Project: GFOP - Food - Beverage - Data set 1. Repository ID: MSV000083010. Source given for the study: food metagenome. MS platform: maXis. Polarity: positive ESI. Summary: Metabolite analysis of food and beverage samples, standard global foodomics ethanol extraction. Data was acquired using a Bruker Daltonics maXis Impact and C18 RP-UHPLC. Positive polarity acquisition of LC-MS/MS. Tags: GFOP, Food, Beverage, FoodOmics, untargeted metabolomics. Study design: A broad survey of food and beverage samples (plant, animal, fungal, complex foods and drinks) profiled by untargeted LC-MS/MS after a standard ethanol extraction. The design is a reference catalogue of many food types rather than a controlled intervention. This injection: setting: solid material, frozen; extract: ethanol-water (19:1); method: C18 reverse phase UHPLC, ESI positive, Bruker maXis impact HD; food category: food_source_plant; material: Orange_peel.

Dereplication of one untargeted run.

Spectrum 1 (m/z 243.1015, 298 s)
213.055/156 <C13H9O3+ (C2H6 lost)>
189.055/411 <C11H9O3+ (C4H6 lost)>
185.059/114 <C12H9O2+ (C3H6O lost)>
175.038/104 <C10H7O3+ (C5H8 lost)>
173.060/146 <C11H9O2+ (C4H6O lost)>
159.044/199 <C10H7O2+ (C5H8O lost)>
145.064/120 <C10H9O+ (C5H6O2 lost)>
131.049/999 <C9H7O+ (C6H8O2 lost)>
128.062/107 <C10H8+•>
103.055/124 <C8H7+ (C7H8O3 lost)>
Best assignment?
Composition C15H15O3+; not identified further. Class: Coumarins and derivatives. (p = 1.00)

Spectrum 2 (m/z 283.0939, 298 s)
243.101/220 <C15H15O3+ (HNaO lost)>
203.071/155 <C12H11O3+ (C3H5NaO lost)>
201.054/370 <C12H9O3+ (C3H7NaO lost)>
190.057/135
189.055/999 <C11H9O3+ (C4H7NaO lost)>
187.039/185 <C11H7O3+ (C4H9NaO lost)>
175.040/210 <C10H7O3+ (C5H9NaO lost)>
173.060/263 <C11H9O2+ (C4H7NaO2 lost)>
159.044/289 <C10H7O2+ (C5H9NaO2 lost)>
131.049/599 <C9H7O+ (C6H9NaO3 lost)>
Best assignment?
Ion C15H16NaO4+, likely [M+Na]+ of C15H16O4; structure open. Class: Coumarins and derivatives. (p = 0.96).
Candidates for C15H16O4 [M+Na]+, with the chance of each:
  Meranzin, COc1ccc2ccc(=O)oc2c1CC1OC1(C)C (0.27)
  Auraptenol, C=C(C)C(O)Cc1c(OC)ccc2ccc(=O)oc12 (0.18)
  Micromarin F, COc1ccc2ccc(=O)oc2c1CC=C(C)CO (0.07)
  8-(1-hydroxy-3-methylbut-2-en-2-yl)-7-methoxychromen-2-one, COc1ccc2ccc(=O)oc2c1C(CO)=C(C)C (0.04)
  other (0.44)

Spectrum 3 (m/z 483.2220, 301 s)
235.169/491 <C15H23O2+>
218.162/170
217.159/999 <C15H21O+>
175.148/111 <C13H19+>
161.096/116 <C11H13O+>
159.029/132 <C6H7O5+>
147.081/129 <C10H11O+>
137.096/191 <C9H13O+>
133.101/125 <C10H13+>
127.039/231 <C6H7O3+>
Best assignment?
Ion C24H35O10+, likely [M+H]+ of C24H34O10; structure open. (p = 0.96)

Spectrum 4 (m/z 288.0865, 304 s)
288.086/115 <C15H14NO5+ precursor>
274.066/133
273.063/999 <C14H11NO5+•>
245.068/52
230.045/57 <C12H8NO4+ (C3H6O lost)>
216.066/31
Which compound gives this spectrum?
Ion C15H14NO5+, likely [M+H]+ of C15H13NO5; structure open. (p = 1.00)

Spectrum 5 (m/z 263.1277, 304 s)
237.040/66
203.070/113 <C12H11O3+ (C3H8O lost)>
190.058/94
189.055/999 <C11H9O3+ (C4H10O lost)>
161.060/48 <C10H9O2+ (C5H10O2 lost)>
159.044/84 <C10H7O2+ (C5H12O2 lost)>
132.052/72
131.049/887 <C9H7O+ (C6H12O3 lost)>
103.054/74 <C8H7+ (C7H12O4 lost)>
Annotation?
Ion C15H19O4+, likely [M+H]+ of C15H18O4; structure open. (p = 1.00).
Candidates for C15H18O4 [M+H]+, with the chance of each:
  Osthol, COc1ccc2ccc(=O)oc2c1CCC(C)(C)O (0.10)
  COc1ccc2ccc(=O)oc2c1CC(O)C(C)C (in silico) (0.07)
  other (0.83)

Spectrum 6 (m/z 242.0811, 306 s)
242.081/999 <C14H12NO3+ precursor>
228.061/36
227.058/343 <C13H9NO3+•>
224.070/14 <C14H10NO2+ (H2O lost)>
200.071/132 <C12H10NO2+ (C2H2O lost)>
199.063/17
196.076/46 <C13H10NO+ (CH2O2 lost)>
173.083/28
172.076/26 <C11H10NO+ (C3H2O2 lost)>
168.081/27 <C12H10N+ (C2H2O3 lost)>
What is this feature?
Ion C14H12NO3+, likely [M+H]+ of C14H11NO3; structure open. (p = 1.00).
Candidates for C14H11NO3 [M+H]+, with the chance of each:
  1,3-dihydroxy-N-methylacridone, Cn1c2ccccc2c(=O)c2c(O)cc(O)cc21 (0.49)
  3,8-dihydroxy-5-methylphenanthridin-6-one, Cn1c(=O)c2cc(O)ccc2c2ccc(O)cc21 (0.06)
  1,3-dihydroxy-8-methyl-10H-acridin-9-one, Cc1cccc2[nH]c3cc(O)cc(O)c3c(=O)c12 (0.05)
  other (0.40)

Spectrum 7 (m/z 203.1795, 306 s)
203.179/276 <C15H23+ precursor>
159.117/291 <C12H15+ (C3H8 lost)>
147.116/662 <C11H15+ (C4H8 lost)>
145.102/657 <C11H13+ (C4H10 lost)>
133.100/580
131.086/409 <C10H11+ (C5H12 lost)>
119.086/753 <C9H11+ (C6H12 lost)>
107.085/265 <C8H11+ (C7H12 lost)>
105.070/999 <C8H9+ (C7H14 lost)>
95.086/359 <C7H11+ (C8H12 lost)>
Identity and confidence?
Composition C15H23+; not identified further. (p = 1.00)

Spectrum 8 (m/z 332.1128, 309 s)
332.112/221 <C17H18NO6+ precursor>
318.092/167
317.089/999 <C16H15NO6+•>
302.066/443 <C15H12NO6+ (C2H6 lost)>
274.071/149 <C14H12NO5+ (C3H6O lost)>
260.054/243
164.042/83
163.039/845 <C9H7O3+ (C8H11NO3 lost)>
153.127/77
135.117/128
What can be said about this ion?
Composition C17H18NO6+; not identified further. (p = 0.98)
